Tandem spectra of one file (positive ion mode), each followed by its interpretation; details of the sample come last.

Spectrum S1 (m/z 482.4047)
mass=482.4052 abundance=1000 annotation=C25H56NO7+ precursor
mass=283.1761 abundance=779 annotation=C12H27O7+ loss of C13H29N
mass=465.3801 abundance=218 annotation=C25H53O7+ loss of NH3
mass=133.0862 abundance=177
mass=89.0608 abundance=102
mass=177.1119 abundance=99
mass=239.1492 abundance=66 annotation=C10H23O6+
mass=438.3805 abundance=38
mass=421.3555 abundance=23
mass=195.1226 abundance=23
ID: C25H56NO7+; most likely C25H52O7 as [M+NH4]+. No structure assigned. Class: Organooxygen compounds. It comes off at 2.1 min.
Structure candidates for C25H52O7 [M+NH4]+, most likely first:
- CCCCCCCCCCCCCOCCOCCOCCOCCOCCOCCO 0.22
- CCCCCCCCCCCC(C)OCCOCCOCCOCCOCCOCCO (in silico) 0.10
- none of these 0.68

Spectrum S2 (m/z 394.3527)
mass=195.1227 abundance=1000 annotation=C8H19O5+ loss of C13H29N
mass=377.3268 abundance=535 annotation=C21H45O5+ loss of NH3
mass=394.3529 abundance=287 annotation=C21H48NO5+ precursor
mass=133.0856 abundance=177
mass=89.0605 abundance=136
mass=177.1116 abundance=47
mass=151.0964 abundance=40 annotation=C6H15O4+
ID: C21H48NO5+; most likely C21H44O5 as [M+NH4]+. No structure assigned. Class: Organooxygen compounds. It comes off at 2.2 min.
Structure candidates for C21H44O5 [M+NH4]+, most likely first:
- 2-[2-[2-(2-tridecoxyethoxy)ethoxy]ethoxy]ethanol, CCCCCCCCCCCCCOCCOCCOCCOCCO 0.26
- 2-[2-[2-[2-(11-methyldodecoxy)ethoxy]ethoxy]ethoxy]ethanol, CC(C)CCCCCCCCCCOCCOCCOCCOCCO 0.03
- none of these 0.71

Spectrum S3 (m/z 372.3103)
mass=263.2379 abundance=1000 annotation=C18H31O+ loss of C3H11NO3
mass=337.2750 abundance=863 annotation=C21H37O3+ loss of H2O + NH3
mass=355.2859 abundance=659 annotation=C21H39O4+ loss of NH3
mass=245.2270 abundance=538 annotation=C18H29+ loss of C3H13NO4
mass=372.3115 abundance=141 annotation=C21H42NO4+ precursor
mass=361.2941 abundance=139
mass=81.0712 abundance=109
mass=95.0862 abundance=85 annotation=C7H11+
mass=161.1320 abundance=83 annotation=C12H17+
mass=163.1480 abundance=81 annotation=C12H19+
mass=67.0555 abundance=73 annotation=C5H7+
mass=123.1163 abundance=72 annotation=C9H15+
mass=175.1482 abundance=68 annotation=C13H19+ loss of C8H23NO4
mass=121.1017 abundance=62 annotation=C9H13+
mass=133.1008 abundance=61 annotation=C10H13+
mass=109.1016 abundance=60 annotation=C8H13+
mass=147.1172 abundance=59 annotation=C11H15+
mass=149.1319 abundance=58 annotation=C11H17+
ID: The ion is C21H42NO4+. Class: Fatty Acyls. It comes off at 2.2 min.

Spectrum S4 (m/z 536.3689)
mass=536.3721 abundance=1000 annotation=C27H55NO7P+ precursor
mass=399.3098 abundance=302
mass=331.2171 abundance=240
mass=184.0728 abundance=191 annotation=C5H15NO4P+
mass=415.2815 abundance=171 annotation=C19H44O7P+ loss of C8H11N
mass=313.2059 abundance=133
mass=518.3627 abundance=74 annotation=C27H53NO6P+ loss of H2O
mass=373.2260 abundance=49
mass=104.1069 abundance=41 annotation=C5H14NO+
mass=373.2648 abundance=39
mass=355.2569 abundance=26
mass=525.3782 abundance=24
mass=355.2219 abundance=21 annotation=C16H36O6P+ loss of C11H19NO
mass=435.1632 abundance=19
mass=513.2391 abundance=18
mass=415.3140 abundance=17
mass=377.2679 abundance=15
mass=345.2336 abundance=15
ID: Level 3: LPC 19:1 | C27H54NO7P | [M+H]+. It comes off at 2.2 min.

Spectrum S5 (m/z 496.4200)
mass=496.4211 abundance=1000 annotation=C26H58NO7+ precursor
mass=283.1756 abundance=728 annotation=C12H27O7+
mass=479.3940 abundance=180 annotation=C26H55O7+ loss of NH3
mass=133.0856 abundance=145
mass=184.0726 abundance=82
mass=177.1117 abundance=80
mass=89.0605 abundance=75
mass=478.3301 abundance=26
mass=239.1486 abundance=21
mass=195.1218 abundance=19
ID: C26H58NO7+; most likely C26H54O7 as [M+NH4]+. No structure assigned. It comes off at 2.5 min.
Structure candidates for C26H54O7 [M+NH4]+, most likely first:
- 3,6,9,12,15,18-Hexaoxadotriacontan-1-ol, CCCCCCCCCCCCCCOCCOCCOCCOCCOCCOCCO 0.48
- CCCCCCCCCCCCC(C)OCCOCCOCCOCCOCCOCCO (in silico) 0.05
- none of these 0.47

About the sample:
Organism or sample type: Mus musculus
This injection: treatment: maternal Mediterranean high-fat diet, no BPA; time: 10 months; material: plasma
Title: Metabolomics Workbench ST000670 - GNPS - Exposure to high fat diets and bisphenol
Tags: Metabolomics Workbench, ST000670, MS analysis
Repository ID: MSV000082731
